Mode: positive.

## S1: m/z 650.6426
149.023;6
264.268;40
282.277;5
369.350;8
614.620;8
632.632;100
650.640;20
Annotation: Cer 18:1;O2/24:0, C42H83NO3, [M+H]+; ceramide by its class-specific fragments. Double-bond positions are not determined. Observed at 8.9 min.
Peaks: 264.268 = C18H34N+ | 614.620 = C42H80NO+ (2 H2O lost) | 632.632 = C42H82NO2+ (H2O lost) | 650.640 = C42H84NO3+ (precursor)

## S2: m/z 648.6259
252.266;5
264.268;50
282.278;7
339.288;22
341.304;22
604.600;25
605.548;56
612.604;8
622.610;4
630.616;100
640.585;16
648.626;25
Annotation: ceramide; Cer 18:1;O2/24:1; C42H81NO3; [M+H]+. Observed at 8.5 min.
Peaks: 264.268 = C18H34N+ | 282.278 = C18H36NO+ | 339.288 = C21H39O3+ | 341.304 = C21H41O3+ | 604.600 = C40H78NO2+ (C2H4O lost) | 612.604 = C42H78NO+ (2 H2O lost) | 622.610 = C40H80NO3+ (C2H2 lost) | 630.616 = C42H80NO2+ (H2O lost) | 648.626 = C42H82NO3+ (precursor)

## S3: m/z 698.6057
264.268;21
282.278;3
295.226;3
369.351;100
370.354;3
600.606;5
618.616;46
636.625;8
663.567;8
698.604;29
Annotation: Ion formula C45H80NO4+; adduct and structure open. Class: Steroids and steroid derivatives. Observed at 8.7 min.
Peaks: 264.268 = C18H34N+ | 369.351 = C27H45+ | 600.606 = C41H78NO+ (C4H2O3 lost) | 663.567 = C45H75O3+ (H2O + NH3 lost) | 698.604 = C45H80NO4+ (precursor)

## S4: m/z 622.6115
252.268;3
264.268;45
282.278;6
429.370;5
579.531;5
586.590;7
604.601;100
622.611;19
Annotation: Fragments are those of a ceramide. Mass fits Cer 18:1;O2/22:0, C40H79NO3, as [M+H]+. Observed at 8.5 min.
Peaks: 264.268 = C18H34N+ | 282.278 = C18H36NO+ | 586.590 = C40H76NO+ (2 H2O lost) | 604.601 = C40H78NO2+ (H2O lost) | 622.611 = C40H80NO3+ (precursor)

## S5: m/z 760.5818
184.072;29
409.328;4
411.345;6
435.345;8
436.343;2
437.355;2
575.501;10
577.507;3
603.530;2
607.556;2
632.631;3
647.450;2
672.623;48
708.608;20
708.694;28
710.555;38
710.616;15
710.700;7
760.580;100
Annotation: Lipid: PC 34:1 (C42H82NO8P, [M+H]+). Only the total of carbons and double bonds is known. Observed at 8.9 min.
Peaks: 184.072 = C5H15NO4P+ | 411.345 = C25H47O4+ | 435.345 = C27H47O4+ | 575.501 = C37H67O4+ | 760.580 = C42H83NO8P+ (precursor)

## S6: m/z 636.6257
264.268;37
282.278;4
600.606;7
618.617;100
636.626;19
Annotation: [M+H]+ of Cer 18:1;O2/23:0, C41H81NO3 (rule-based lipid annotation). Observed at 8.7 min.
Peaks: 264.268 = C18H34N+ | 282.278 = C18H36NO+ | 600.606 = C41H78NO+ (2 H2O lost) | 618.617 = C41H80NO2+ (H2O lost) | 636.626 = C41H82NO3+ (precursor)

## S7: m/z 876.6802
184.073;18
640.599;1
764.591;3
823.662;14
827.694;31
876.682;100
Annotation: [M+H]+ of PC O-44:6, C52H94NO7P (rule-based lipid annotation). Only the total of carbons and double bonds is known. Observed at 8.3 min.
Peaks: 184.073 = C5H15NO4P+ | 764.591 = C45H83NO6P+ | 823.662 = C52H90NO4P+• | 876.682 = C52H95NO7P+ (precursor)

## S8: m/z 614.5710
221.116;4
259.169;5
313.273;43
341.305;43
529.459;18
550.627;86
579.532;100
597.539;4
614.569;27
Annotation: [M+NH4]+ of DG 16:0_18:0, C37H72O5 (rule-based lipid annotation). Observed at 8.4 min.
Peaks: 313.273 = C19H37O3+ | 341.305 = C21H41O3+ | 579.532 = C37H71O4+ (H2O + NH3 lost) | 614.569 = C37H76NO5+ (precursor)

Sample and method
Organism or sample type: Homo sapiens
Study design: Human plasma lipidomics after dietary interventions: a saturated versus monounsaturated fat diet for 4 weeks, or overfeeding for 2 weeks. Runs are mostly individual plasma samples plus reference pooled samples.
Material: plasma
Study: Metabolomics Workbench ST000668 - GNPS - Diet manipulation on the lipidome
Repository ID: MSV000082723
